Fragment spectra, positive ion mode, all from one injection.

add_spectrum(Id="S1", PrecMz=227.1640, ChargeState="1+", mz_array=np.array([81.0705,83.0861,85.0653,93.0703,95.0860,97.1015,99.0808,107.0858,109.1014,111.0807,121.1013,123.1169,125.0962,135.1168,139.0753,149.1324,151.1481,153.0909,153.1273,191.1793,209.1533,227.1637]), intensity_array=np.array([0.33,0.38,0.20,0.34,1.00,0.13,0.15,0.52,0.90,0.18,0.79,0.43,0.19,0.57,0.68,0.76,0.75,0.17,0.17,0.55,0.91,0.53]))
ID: Ion C13H23O3+, likely [M+H]+ of C13H22O3; structure open. Observed at 580 s.
Peak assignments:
81.0705 C6H9+
83.0861 C6H11+
85.0653 C5H9O+
93.0703 C7H9+
95.0860 C7H11+
97.1015 C7H13+
99.0808 C6H11O+
107.0858 C8H11+
109.1014 C8H13+
111.0807 C7H11O+
123.1169 C9H15+
125.0962 C8H13O+
135.1168 C10H15+ (C3H8O3 lost)
139.0753 C8H11O2+ (C5H12O lost)
149.1324 C11H17+ (C2H6O3 lost)
151.1481 C11H19+ (C2H4O3 lost)
153.0909 C9H13O2+ (C4H10O lost)
153.1273 C10H17O+ (C3H6O2 lost)
209.1533 C13H21O2+ (H2O lost)
227.1637 precursor

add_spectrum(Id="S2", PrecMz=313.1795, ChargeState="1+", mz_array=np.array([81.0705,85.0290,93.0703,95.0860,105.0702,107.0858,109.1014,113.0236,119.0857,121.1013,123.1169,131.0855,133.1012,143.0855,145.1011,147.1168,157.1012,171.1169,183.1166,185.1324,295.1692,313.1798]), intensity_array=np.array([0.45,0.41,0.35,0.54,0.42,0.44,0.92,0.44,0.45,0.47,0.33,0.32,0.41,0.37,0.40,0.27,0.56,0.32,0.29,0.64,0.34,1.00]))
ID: The ion is C20H25O3+. Observed at 575 s.
Peak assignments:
81.0705 C6H9+
85.0290 C4H5O2+
93.0703 C7H9+
95.0860 C7H11+
105.0702 C8H9+
107.0858 C8H11+
109.1014 C8H13+
113.0236 C5H5O3+
119.0857 C9H11+
123.1169 C9H15+
143.0855 C11H11+
147.1168 C11H15+
157.1012 C12H13+
171.1169 C13H15+
183.1166 C14H15+
185.1324 C14H17+
295.1692 C20H23O2+ (H2O lost)
313.1798 precursor

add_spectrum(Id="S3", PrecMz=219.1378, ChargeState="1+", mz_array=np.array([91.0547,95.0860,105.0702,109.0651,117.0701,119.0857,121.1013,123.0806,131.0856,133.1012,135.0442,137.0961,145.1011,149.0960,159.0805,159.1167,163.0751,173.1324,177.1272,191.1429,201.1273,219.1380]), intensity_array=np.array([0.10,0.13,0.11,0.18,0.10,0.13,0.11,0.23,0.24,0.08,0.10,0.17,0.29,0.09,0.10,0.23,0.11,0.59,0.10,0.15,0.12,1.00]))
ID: The ion is C14H19O2+. Observed at 579 s.
Peak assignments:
91.0547 C7H7+
95.0860 C7H11+
105.0702 C8H9+
109.0651 C7H9O+
117.0701 C9H9+
119.0857 C9H11+
123.0806 C8H11O+ (C6H8O lost)
135.0442 C8H7O2+ (C6H12 lost)
137.0961 C9H13O+ (C5H6O lost)
159.0805 C11H11O+ (C3H8O lost)
159.1167 C12H15+ (C2H4O2 lost)
163.0751 C10H11O2+ (C4H8 lost)
173.1324 C13H17+ (CH2O2 lost)
177.1272 C12H17O+ (C2H2O lost)
191.1429 C13H19O+ (CO lost)
201.1273 C14H17O+ (H2O lost)
219.1380 precursor

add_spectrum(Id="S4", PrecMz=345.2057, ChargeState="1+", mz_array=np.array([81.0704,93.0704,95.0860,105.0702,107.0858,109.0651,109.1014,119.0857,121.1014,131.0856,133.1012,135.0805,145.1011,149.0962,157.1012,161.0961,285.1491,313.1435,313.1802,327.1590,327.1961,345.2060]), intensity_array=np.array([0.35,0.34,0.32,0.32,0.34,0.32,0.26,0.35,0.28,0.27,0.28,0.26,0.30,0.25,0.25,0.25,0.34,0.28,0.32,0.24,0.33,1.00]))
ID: The ion is C21H29O4+. Observed at 576 s.
Peak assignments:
81.0704 C6H9+
93.0704 C7H9+
95.0860 C7H11+
105.0702 C8H9+
107.0858 C8H11+
109.0651 C7H9O+
109.1014 C8H13+
119.0857 C9H11+
157.1012 C12H13+
161.0961 C11H13O+
285.1491 C18H21O3+ (C3H8O lost)
313.1802 C20H25O3+ (CH4O lost)
327.1961 C21H27O3+ (H2O lost)
345.2060 precursor

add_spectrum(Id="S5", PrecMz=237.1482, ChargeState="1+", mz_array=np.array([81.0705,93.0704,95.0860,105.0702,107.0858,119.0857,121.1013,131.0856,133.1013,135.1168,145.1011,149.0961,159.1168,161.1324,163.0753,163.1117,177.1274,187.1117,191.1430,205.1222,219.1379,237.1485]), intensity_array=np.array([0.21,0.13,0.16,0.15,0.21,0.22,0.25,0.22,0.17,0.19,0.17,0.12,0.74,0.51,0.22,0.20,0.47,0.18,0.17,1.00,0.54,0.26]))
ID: Ion C14H21O3+, likely [M+H]+ of C14H20O3; structure open. Observed at 570 s.
Peak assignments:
81.0705 C6H9+
93.0704 C7H9+
95.0860 C7H11+
105.0702 C8H9+
107.0858 C8H11+
119.0857 C9H11+
135.1168 C10H15+
159.1168 C12H15+ (C2H6O3 lost)
161.1324 C12H17+ (C2H4O3 lost)
163.0753 C10H11O2+ (C4H10O lost)
163.1117 C11H15O+ (C3H6O2 lost)
177.1274 C12H17O+ (C2H4O2 lost)
187.1117 C13H15O+ (CH6O2 lost)
191.1430 C13H19O+ (CH2O2 lost)
205.1222 C13H17O2+ (CH4O lost)
219.1379 C14H19O2+ (H2O lost)
237.1485 precursor

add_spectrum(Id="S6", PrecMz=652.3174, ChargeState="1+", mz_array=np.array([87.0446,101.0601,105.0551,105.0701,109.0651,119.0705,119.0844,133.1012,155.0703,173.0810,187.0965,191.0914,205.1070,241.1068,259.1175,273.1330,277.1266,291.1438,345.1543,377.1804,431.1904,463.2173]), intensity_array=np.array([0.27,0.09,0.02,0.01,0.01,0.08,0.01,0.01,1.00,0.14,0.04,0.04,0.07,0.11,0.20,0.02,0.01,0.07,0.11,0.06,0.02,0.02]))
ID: Ion C29H50NO15+, likely [M+NH4]+ of C29H46O15; structure open. Observed at 576 s.
Structure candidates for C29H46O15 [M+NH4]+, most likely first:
COC(=O)CC(C)OC(=O)CC(C)OC(=O)CC(C)OC(=O)CC(C)OC(=O)CC(C)OC(=O)CC(C)OC(=O)CC(C)O (in silico): 15%
not listed: 85%
Peak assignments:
87.0446 C4H7O2+
101.0601 C5H9O2+
119.0705 C5H11O3+
155.0703 C8H11O3+
173.0810 C8H13O4+
187.0965 C9H15O4+
205.1070 C9H17O5+
241.1068 C12H17O5+
259.1175 C12H19O6+
291.1438 C13H23O7+
345.1543 C16H25O8+
377.1804 C17H29O9+

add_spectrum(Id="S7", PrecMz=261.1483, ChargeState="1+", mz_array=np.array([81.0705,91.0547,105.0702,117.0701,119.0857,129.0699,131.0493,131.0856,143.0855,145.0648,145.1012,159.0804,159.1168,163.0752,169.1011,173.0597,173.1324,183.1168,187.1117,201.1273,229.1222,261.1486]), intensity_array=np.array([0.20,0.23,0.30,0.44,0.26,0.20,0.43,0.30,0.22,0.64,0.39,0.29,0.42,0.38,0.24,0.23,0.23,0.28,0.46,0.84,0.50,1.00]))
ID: The ion is C16H21O3+. Observed at 585 s.
Peak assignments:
81.0705 C6H9+
91.0547 C7H7+
105.0702 C8H9+
117.0701 C9H9+
119.0857 C9H11+
129.0699 C10H9+
131.0493 C9H7O+
143.0855 C11H11+
145.0648 C10H9O+
159.0804 C11H11O+
159.1168 C12H15+
163.0752 C10H11O2+ (C6H10O lost)
169.1011 C13H13+ (C3H8O3 lost)
173.0597 C11H9O2+ (C5H12O lost)
173.1324 C13H17+ (C3H4O3 lost)
183.1168 C14H15+ (C2H6O3 lost)
187.1117 C13H15O+ (C3H6O2 lost)
201.1273 C14H17O+ (C2H4O2 lost)
229.1222 C15H17O2+ (CH4O lost)
261.1486 precursor

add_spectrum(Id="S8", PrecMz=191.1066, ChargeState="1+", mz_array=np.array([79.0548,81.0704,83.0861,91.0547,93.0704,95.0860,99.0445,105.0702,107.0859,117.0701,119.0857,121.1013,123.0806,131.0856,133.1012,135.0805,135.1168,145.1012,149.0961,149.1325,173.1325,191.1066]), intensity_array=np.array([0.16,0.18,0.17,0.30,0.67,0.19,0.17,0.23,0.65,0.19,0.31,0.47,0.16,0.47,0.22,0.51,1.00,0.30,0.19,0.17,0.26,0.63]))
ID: The ion is C12H15O2+. Observed at 575 s.
Peak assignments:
79.0548 C6H7+
81.0704 C6H9+
83.0861 C6H11+
91.0547 C7H7+
93.0704 C7H9+ (C5H6O2 lost)
95.0860 C7H11+ (C5H4O2 lost)
99.0445 C5H7O2+ (C7H8 lost)
105.0702 C8H9+ (C4H6O2 lost)
107.0859 C8H11+ (C4H4O2 lost)
117.0701 C9H9+ (C3H6O2 lost)
119.0857 C9H11+ (C3H4O2 lost)
123.0806 C8H11O+ (C4H4O lost)
135.1168 C10H15+ (C2O2 lost)
191.1066 precursor

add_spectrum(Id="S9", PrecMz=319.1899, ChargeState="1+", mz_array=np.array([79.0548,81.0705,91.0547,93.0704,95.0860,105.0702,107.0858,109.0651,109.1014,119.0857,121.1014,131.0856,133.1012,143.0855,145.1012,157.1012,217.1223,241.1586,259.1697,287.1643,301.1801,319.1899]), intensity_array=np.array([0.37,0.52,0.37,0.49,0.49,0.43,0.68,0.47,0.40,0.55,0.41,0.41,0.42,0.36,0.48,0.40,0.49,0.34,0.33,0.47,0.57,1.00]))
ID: The ion is C19H27O4+. Observed at 570 s.
Peak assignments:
79.0548 C6H7+
81.0705 C6H9+
91.0547 C7H7+
93.0704 C7H9+
95.0860 C7H11+
105.0702 C8H9+
107.0858 C8H11+
109.0651 C7H9O+
109.1014 C8H13+
119.0857 C9H11+
143.0855 C11H11+
157.1012 C12H13+
217.1223 C14H17O2+
241.1586 C17H21O+ (C2H6O3 lost)
259.1697 C17H23O2+ (C2H4O2 lost)
287.1643 C18H23O3+ (CH4O lost)
301.1801 C19H25O3+ (H2O lost)
319.1899 precursor

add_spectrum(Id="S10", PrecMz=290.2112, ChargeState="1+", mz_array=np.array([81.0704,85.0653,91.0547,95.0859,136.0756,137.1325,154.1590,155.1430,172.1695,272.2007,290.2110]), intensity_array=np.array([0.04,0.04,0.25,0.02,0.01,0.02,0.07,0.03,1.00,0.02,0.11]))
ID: Ion C18H28NO2+, likely [M+H]+ of C18H27NO2; structure open. Likely class: Benzene and substituted derivatives. Observed at 589 s.
Peak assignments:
81.0704 C6H9+
91.0547 C7H7+
154.1590 C10H20N+
172.1695 C10H22NO+
290.2110 precursor

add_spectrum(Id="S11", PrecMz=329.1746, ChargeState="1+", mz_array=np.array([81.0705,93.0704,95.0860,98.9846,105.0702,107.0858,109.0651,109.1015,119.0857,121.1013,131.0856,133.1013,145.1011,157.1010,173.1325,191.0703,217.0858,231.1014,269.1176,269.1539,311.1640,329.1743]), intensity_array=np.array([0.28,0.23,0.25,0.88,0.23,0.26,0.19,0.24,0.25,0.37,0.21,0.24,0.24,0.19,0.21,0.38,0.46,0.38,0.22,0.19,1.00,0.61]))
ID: The ion is C20H25O4+. Observed at 572 s.
Peak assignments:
81.0705 C6H9+
93.0704 C7H9+
95.0860 C7H11+
105.0702 C8H9+
107.0858 C8H11+
109.0651 C7H9O+
109.1015 C8H13+
119.0857 C9H11+
157.1010 C12H13+
173.1325 C13H17+
191.0703 C11H11O3+
217.0858 C13H13O3+
231.1014 C14H15O3+ (C6H10O lost)
269.1176 C17H17O3+ (C3H8O lost)
269.1539 C18H21O2+ (C2H4O2 lost)
311.1640 C20H23O3+ (H2O lost)
329.1743 precursor

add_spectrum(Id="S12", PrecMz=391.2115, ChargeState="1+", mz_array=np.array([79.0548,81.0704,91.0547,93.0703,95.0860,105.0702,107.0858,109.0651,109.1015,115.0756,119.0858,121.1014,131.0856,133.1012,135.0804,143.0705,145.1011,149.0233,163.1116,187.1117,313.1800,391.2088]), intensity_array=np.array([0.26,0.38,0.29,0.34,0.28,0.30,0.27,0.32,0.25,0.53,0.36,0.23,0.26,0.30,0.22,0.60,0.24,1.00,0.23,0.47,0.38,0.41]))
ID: The ion is C22H31O6+. Observed at 596 s.
Peak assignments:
79.0548 C6H7+
81.0704 C6H9+
91.0547 C7H7+
93.0703 C7H9+
95.0860 C7H11+
105.0702 C8H9+
107.0858 C8H11+
109.0651 C7H9O+
109.1015 C8H13+
115.0756 C6H11O2+
119.0858 C9H11+
143.0705 C7H11O3+
149.0233 C8H5O3+
163.1116 C11H15O+
187.1117 C13H15O+
313.1800 C20H25O3+ (C2H6O3 lost)
391.2088 precursor

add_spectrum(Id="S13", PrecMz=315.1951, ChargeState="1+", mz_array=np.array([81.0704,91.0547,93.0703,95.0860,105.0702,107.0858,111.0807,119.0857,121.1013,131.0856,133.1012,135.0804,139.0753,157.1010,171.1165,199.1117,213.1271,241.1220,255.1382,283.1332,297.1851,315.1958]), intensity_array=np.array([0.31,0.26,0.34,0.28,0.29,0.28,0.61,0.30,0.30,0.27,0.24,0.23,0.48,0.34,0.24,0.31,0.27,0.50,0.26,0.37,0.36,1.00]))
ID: The ion is C20H27O3+. Observed at 587 s.
Peak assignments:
81.0704 C6H9+
91.0547 C7H7+
93.0703 C7H9+
95.0860 C7H11+
105.0702 C8H9+
107.0858 C8H11+
111.0807 C7H11O+
119.0857 C9H11+
139.0753 C8H11O2+
157.1010 C12H13+
171.1165 C13H15+
199.1117 C14H15O+
213.1271 C15H17O+
241.1220 C16H17O2+ (C4H10O lost)
255.1382 C17H19O2+ (C3H8O lost)
297.1851 C20H25O2+ (H2O lost)
315.1958 precursor

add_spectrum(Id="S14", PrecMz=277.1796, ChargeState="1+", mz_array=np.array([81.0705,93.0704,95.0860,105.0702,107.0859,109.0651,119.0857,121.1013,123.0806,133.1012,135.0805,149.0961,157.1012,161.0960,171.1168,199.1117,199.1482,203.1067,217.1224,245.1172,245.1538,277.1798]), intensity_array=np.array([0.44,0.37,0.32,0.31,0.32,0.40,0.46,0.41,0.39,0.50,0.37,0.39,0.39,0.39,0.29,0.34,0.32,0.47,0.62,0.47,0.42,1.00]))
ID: The ion is C17H25O3+. Observed at 574 s.
Peak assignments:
81.0705 C6H9+
93.0704 C7H9+
95.0860 C7H11+
105.0702 C8H9+
107.0859 C8H11+
109.0651 C7H9O+
119.0857 C9H11+
123.0806 C8H11O+
157.1012 C12H13+
161.0960 C11H13O+
171.1168 C13H15+
199.1117 C14H15O+ (C3H10O2 lost)
199.1482 C15H19+ (C2H6O3 lost)
203.1067 C13H15O2+ (C4H10O lost)
217.1224 C14H17O2+ (C3H8O lost)
245.1538 C16H21O2+ (CH4O lost)
277.1798 precursor

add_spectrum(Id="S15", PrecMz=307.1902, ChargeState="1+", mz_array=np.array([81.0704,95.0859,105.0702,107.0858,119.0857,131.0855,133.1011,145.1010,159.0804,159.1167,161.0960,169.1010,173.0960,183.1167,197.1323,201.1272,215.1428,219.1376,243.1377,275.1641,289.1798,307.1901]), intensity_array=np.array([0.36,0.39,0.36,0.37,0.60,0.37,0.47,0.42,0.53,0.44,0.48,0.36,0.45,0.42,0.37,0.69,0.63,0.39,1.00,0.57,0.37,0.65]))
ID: The ion is C18H27O4+. Observed at 567 s.
Peak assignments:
81.0704 C6H9+
95.0859 C7H11+
105.0702 C8H9+
107.0858 C8H11+
119.0857 C9H11+
159.0804 C11H11O+
159.1167 C12H15+
161.0960 C11H13O+
173.0960 C12H13O+
197.1323 C15H17+
201.1272 C14H17O+
215.1428 C15H19O+ (C3H8O3 lost)
219.1376 C14H19O2+ (C4H8O2 lost)
243.1377 C16H19O2+ (C2H8O2 lost)
275.1641 C17H23O3+ (CH4O lost)
289.1798 C18H25O3+ (H2O lost)
307.1901 precursor

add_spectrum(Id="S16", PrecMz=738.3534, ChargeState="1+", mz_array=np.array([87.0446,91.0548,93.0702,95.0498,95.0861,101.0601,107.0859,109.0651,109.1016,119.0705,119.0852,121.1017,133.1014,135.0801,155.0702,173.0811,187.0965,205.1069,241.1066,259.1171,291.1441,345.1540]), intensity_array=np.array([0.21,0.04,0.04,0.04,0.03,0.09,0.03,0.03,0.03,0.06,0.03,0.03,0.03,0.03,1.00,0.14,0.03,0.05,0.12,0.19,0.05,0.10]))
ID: Ion C33H56NO17+, likely [M+NH4]+ of C33H52O17; structure open. Observed at 591 s.
Structure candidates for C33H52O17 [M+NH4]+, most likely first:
COC(=O)CC(C)OC(=O)CC(C)OC(=O)CC(C)OC(=O)CC(C)OC(=O)CC(C)OC(=O)CC(C)OC(=O)CC(C)OC(=O)CC(C)O (in silico): 19%
not listed: 81%
Peak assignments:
87.0446 C4H7O2+
101.0601 C5H9O2+
119.0705 C5H11O3+
155.0702 C8H11O3+
173.0811 C8H13O4+
205.1069 C9H17O5+
241.1066 C12H17O5+
259.1171 C12H19O6+
291.1441 C13H23O7+
345.1540 C16H25O8+

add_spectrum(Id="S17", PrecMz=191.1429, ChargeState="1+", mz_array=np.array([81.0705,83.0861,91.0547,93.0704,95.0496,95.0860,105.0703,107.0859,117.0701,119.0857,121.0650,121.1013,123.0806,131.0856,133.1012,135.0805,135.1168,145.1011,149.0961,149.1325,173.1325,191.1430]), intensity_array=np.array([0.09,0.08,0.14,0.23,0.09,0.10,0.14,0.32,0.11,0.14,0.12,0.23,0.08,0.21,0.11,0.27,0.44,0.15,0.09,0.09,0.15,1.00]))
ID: The ion is C13H19O+. Observed at 573 s.
Peak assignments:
81.0705 C6H9+
83.0861 C6H11+
91.0547 C7H7+
93.0704 C7H9+ (C6H10O lost)
95.0496 C6H7O+ (C7H12 lost)
95.0860 C7H11+ (C6H8O lost)
105.0703 C8H9+ (C5H10O lost)
107.0859 C8H11+ (C5H8O lost)
117.0701 C9H9+ (C4H10O lost)
119.0857 C9H11+ (C4H8O lost)
121.0650 C8H9O+ (C5H10 lost)
123.0806 C8H11O+ (C5H8 lost)
135.1168 C10H15+ (C3H4O lost)
149.1325 C11H17+ (C2H2O lost)
173.1325 C13H17+ (H2O lost)
191.1430 precursor

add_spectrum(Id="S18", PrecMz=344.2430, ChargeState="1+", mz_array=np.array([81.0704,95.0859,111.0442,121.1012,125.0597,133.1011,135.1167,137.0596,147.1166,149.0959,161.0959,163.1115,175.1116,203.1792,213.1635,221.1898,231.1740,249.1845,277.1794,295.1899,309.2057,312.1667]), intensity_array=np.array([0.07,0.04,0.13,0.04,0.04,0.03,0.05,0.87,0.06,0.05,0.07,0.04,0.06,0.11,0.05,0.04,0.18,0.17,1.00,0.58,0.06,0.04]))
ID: The ion is C18H34NO5+. Observed at 596 s.
Peak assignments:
81.0704 C6H9+
111.0442 C6H7O2+
135.1167 C10H15+
137.0596 C8H9O2+
147.1166 C11H15+
161.0959 C11H13O+
175.1116 C12H15O+
203.1792 C15H23+
213.1635 C16H21+
231.1740 C16H23O+
249.1845 C16H25O2+ (C2H9NO3 lost)
277.1794 C17H25O3+ (CH9NO2 lost)
295.1899 C17H27O4+ (CH7NO lost)
309.2057 C18H29O4+ (H2O + NH3 lost)

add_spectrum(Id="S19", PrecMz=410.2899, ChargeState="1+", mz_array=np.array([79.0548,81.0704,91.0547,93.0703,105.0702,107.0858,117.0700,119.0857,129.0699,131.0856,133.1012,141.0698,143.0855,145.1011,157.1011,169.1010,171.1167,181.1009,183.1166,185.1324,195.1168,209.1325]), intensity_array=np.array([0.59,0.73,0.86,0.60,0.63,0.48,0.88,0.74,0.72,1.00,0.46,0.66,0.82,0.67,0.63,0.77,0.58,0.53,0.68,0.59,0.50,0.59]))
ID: Ion C23H40NO5+, likely [M+NH4]+ of C23H36O5; structure open. Observed at 568 s.
Peak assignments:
79.0548 C6H7+
81.0704 C6H9+
91.0547 C7H7+
93.0703 C7H9+
105.0702 C8H9+
107.0858 C8H11+
117.0700 C9H9+
119.0857 C9H11+
129.0699 C10H9+
141.0698 C11H9+
143.0855 C11H11+
157.1011 C12H13+
169.1010 C13H13+
171.1167 C13H15+
181.1009 C14H13+
183.1166 C14H15+
185.1324 C14H17+
195.1168 C15H15+
209.1325 C16H17+

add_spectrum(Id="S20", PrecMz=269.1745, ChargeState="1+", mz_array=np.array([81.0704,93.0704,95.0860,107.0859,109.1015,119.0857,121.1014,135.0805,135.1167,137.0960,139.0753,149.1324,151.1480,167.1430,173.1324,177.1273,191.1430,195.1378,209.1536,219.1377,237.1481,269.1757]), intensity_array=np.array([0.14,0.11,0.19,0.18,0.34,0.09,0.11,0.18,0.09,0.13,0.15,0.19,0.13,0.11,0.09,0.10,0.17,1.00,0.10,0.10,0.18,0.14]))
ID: Ion C15H25O4+, likely [M+H]+ of C15H24O4; structure open. Observed at 583 s.
Peak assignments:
81.0704 C6H9+
93.0704 C7H9+
95.0860 C7H11+
107.0859 C8H11+
109.1015 C8H13+
119.0857 C9H11+
135.1167 C10H15+
137.0960 C9H13O+
139.0753 C8H11O2+
149.1324 C11H17+
151.1480 C11H19+
167.1430 C11H19O+
173.1324 C13H17+ (C2H8O4 lost)
177.1273 C12H17O+ (C3H8O3 lost)
191.1430 C13H19O+ (C2H6O3 lost)
195.1378 C12H19O2+ (C3H6O2 lost)
209.1536 C13H21O2+ (C2H4O2 lost)
219.1377 C14H19O2+ (CH6O2 lost)
237.1481 C14H21O3+ (CH4O lost)
269.1757 precursor

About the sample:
Source given for the study: environmental samples
Acquired on: Q Exactive
Preparation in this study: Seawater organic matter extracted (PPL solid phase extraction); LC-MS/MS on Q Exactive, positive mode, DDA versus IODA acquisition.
Method: IODA acquisition, positive mode
Material: seawater dissolved organic matter
Project: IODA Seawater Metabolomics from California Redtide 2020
